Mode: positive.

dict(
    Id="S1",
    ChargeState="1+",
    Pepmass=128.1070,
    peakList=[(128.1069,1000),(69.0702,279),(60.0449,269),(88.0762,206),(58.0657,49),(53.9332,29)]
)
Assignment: C7H14NO+; most likely C7H13NO as [M+H]+. No structure assigned. Elutes at 756 s.
Assigned peaks: 58.0657 C3H8N+ | 60.0449 C2H6NO+ | 69.0702 C5H9+ | 88.0762 C4H10NO+ | 128.1069 C7H14NO+ precursor

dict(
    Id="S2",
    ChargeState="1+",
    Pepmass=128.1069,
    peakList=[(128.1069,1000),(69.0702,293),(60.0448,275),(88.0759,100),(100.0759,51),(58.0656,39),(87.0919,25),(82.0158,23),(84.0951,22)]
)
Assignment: Composition C7H14NO+; not identified further. Elutes at 816 s.
Possible structures for C7H13NO [M+H]+ (probability): N-cyclopentylacetamide, CC(=O)NC1CCCC1: 0.09 | 2,4,4-trimethyl-5,6-dihydro-1,3-oxazine, CC1=NC(C)(C)CCO1: 0.04 | something else: 0.87
Assigned peaks: 58.0656 C3H8N+ | 60.0448 C2H6NO+ | 69.0702 C5H9+ | 88.0759 C4H10NO+ | 100.0759 C5H10NO+ | 128.1069 C7H14NO+ precursor

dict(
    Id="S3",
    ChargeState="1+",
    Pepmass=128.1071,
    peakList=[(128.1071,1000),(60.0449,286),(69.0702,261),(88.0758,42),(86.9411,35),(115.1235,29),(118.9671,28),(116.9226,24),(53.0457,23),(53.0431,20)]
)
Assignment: Composition C7H14NO+; not identified further. Elutes at 337 s.
Possible structures for C7H13NO [M+H]+ (probability): N-cyclopentylacetamide, CC(=O)NC1CCCC1: 0.08 | 2,4,4-trimethyl-5,6-dihydro-1,3-oxazine, CC1=NC(C)(C)CCO1: 0.04 | something else: 0.88
Assigned peaks: 60.0449 C2H6NO+ | 69.0702 C5H9+ | 88.0758 C4H10NO+ | 128.1071 C7H14NO+ precursor

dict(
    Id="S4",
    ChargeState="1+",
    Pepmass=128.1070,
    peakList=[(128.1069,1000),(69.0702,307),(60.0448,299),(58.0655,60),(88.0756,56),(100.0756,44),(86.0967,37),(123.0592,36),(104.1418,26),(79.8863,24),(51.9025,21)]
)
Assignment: Composition C7H14NO+; not identified further. Elutes at 786 s.
Possible structures for C7H13NO [M+H]+ (probability): N-cyclopentylacetamide, CC(=O)NC1CCCC1: 0.09 | 2,4,4-trimethyl-5,6-dihydro-1,3-oxazine, CC1=NC(C)(C)CCO1: 0.04 | something else: 0.87
Assigned peaks: 58.0655 C3H8N+ | 60.0448 C2H6NO+ | 69.0702 C5H9+ | 86.0967 C5H12N+ | 88.0756 C4H10NO+ | 100.0756 C5H10NO+ | 128.1069 C7H14NO+ precursor

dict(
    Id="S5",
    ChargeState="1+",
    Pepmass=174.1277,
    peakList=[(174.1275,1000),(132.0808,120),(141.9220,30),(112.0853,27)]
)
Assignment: C12H16N+; most likely C12H15N as [M+H]+. No structure assigned. Elutes at 778 s.
Assigned peaks: 132.0808 C9H10N+ | 174.1275 C12H16N+ precursor

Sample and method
Acquired on: Q Exactive
Study design: Mice received a single intraperitoneal dose of ampicillin, vancomycin or PBS control, and were sampled 1 and 6 days later across many body sites. The study asks how antibiotics change the metabolome of each organ. This subset covers female reproductive, kidney, bladder and adrenal tissues from plates 17-21.
Run type: blank
Method: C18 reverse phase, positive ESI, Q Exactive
Dataset: ABX 3D Mouse Plates 17-21
